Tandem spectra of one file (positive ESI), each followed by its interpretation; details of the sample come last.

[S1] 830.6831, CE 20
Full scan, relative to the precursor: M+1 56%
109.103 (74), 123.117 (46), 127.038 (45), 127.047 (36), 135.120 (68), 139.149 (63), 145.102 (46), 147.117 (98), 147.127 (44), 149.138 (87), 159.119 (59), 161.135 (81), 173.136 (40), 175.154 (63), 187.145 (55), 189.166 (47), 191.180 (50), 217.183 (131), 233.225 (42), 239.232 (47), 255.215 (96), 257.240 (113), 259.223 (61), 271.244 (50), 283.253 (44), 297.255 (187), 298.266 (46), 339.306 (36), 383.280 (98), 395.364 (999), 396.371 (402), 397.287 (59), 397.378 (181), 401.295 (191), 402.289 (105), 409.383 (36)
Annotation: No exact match. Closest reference: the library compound, CCCCCCCCCCCCCCCCCC(=O)OCC1OC(OC2CCC3(C)C(=CCC4C3CCC3(C)C(C(C)C=CC(CC)C(C)C)CCC43)C2)C(O)C(O)C1O ([M+NH4]+ 858.7181), shifted by -28.0313 (-C2H4). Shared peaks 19, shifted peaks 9. Formula C51H88O7, [M+NH4]+. The formula is firmer than the structure. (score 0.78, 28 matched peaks). tR 353 s.
Assigned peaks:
402.289 C21H40NO6+
397.378 C29H49+
395.364 C29H47+
383.280 C22H39O5+
297.255 C22H33+
271.244 C20H31+
189.166 C14H21+
159.119 C12H15+
147.117 C11H15+
145.102 C11H13+
139.149 C10H19+
127.038 C6H7O3+
123.117 C9H15+
109.103 C8H13+

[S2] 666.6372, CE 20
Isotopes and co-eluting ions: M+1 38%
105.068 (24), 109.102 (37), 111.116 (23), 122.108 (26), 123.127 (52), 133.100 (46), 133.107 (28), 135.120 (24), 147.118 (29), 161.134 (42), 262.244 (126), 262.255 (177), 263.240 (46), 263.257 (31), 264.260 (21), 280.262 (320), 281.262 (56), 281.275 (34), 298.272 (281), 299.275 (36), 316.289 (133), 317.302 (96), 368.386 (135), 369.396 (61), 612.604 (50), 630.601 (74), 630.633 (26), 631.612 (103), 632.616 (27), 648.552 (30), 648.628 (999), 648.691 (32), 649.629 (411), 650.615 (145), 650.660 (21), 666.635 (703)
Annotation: Composition C42H84NO4+; not identified further. Class: Sphingolipids. tR 353 s.
Assigned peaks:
666.635 C42H84NO4+ precursor
650.615 C41H80NO4+ (loss of CH4)
648.628 C42H82NO3+ (loss of H2O)
612.604 C42H78NO+ (loss of 3 H2O)
368.386 C24H50NO+
317.302 C19H41O3+
298.272 C18H36NO2+
280.262 C18H34NO+
263.240 C18H31O+
262.255 C18H32N+
161.134 C12H17+
133.100 C10H13+

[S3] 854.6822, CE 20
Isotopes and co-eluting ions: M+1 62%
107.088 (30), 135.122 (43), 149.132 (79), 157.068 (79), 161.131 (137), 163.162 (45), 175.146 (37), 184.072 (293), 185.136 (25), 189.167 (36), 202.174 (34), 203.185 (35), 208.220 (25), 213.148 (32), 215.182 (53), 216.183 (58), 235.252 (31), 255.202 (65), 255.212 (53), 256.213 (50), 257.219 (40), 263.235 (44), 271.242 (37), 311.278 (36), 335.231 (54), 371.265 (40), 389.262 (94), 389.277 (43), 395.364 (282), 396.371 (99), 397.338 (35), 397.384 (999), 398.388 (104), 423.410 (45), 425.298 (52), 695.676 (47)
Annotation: Likely formula C53H88O7 ([M+NH4]+, ion C53H92NO7+). Class: Steroids and steroid derivatives. tR 353 s.
Assigned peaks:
695.676 C48H87O2+
397.384 C29H49+
395.364 C29H47+
263.235 C18H31O+
255.212 C19H27+
161.131 C12H17+
149.132 C11H17+
Candidates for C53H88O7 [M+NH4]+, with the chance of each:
6% CCC=CCC=CCC=CCCCCCCCC(=O)OCC1OC(OC2CCC3(C)C(=CCC4C3CCC3(C)C(C(C)CCC(CC)C(C)C)CCC43)C2)C(O)C(O)C1O
4% CC=C(CCC(C)C1CCC2C3CC=C4CC(OC5OC(COC(=O)CCCCCCCC=CCC=CCCCCC)C(O)C(O)C5O)CCC4(C)C3CCC12C)C(C)C
3% CCCCCCC=CCC=CCCCCCCCC(=O)OCC1OC(OC2CCC3(C)C(=CCC4C3CCC3(C)C(C(C)C=CC(C)C(C)C)CCC43)C2)C(O)C(O)C1O
87% something else

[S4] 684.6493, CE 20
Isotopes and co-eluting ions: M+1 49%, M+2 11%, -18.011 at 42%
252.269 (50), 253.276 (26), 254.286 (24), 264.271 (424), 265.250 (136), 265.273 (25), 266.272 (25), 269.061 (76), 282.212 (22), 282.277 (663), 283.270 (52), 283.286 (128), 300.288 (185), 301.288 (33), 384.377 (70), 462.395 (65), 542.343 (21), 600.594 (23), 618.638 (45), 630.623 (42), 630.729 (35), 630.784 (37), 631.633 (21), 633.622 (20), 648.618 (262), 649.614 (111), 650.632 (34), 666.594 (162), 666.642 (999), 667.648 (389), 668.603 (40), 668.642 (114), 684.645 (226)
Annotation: Composition C42H86NO5+; not identified further. tR 353 s.
Assigned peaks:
684.645 C42H86NO5+ precursor
666.642 C42H84NO4+ (loss of H2O)
649.614 C42H81O4+ (loss of H2O + NH3)
630.623 C42H80NO2+ (loss of 3 H2O)
300.288 C18H38NO2+
282.277 C18H36NO+
265.250 C18H33O+
264.271 C18H34N+
252.269 C17H34N+

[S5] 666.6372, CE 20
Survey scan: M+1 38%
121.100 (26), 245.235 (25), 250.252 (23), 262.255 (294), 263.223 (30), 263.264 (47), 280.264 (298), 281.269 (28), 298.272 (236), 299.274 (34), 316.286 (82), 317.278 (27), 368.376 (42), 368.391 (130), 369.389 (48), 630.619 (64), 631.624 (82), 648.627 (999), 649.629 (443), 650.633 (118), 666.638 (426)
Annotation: Composition C42H84NO4+; not identified further. Class: Sphingolipids. tR 354 s.
Assigned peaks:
666.638 C42H84NO4+ precursor
648.627 C42H82NO3+ (loss of H2O)
630.619 C42H80NO2+ (loss of 2 H2O)
368.391 C24H50NO+
316.286 C18H38NO3+
298.272 C18H36NO2+
280.264 C18H34NO+
262.255 C18H32N+

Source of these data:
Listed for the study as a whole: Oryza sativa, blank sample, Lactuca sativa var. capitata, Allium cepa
Instrument: Waters Xevo G2 Q-Tof
Sample metadata: organism: Lactuca sativa var. capitata; cultivar: Wizard; tissue: leaf, stem; growth med: soil (promix and vermiculite)
Dataset: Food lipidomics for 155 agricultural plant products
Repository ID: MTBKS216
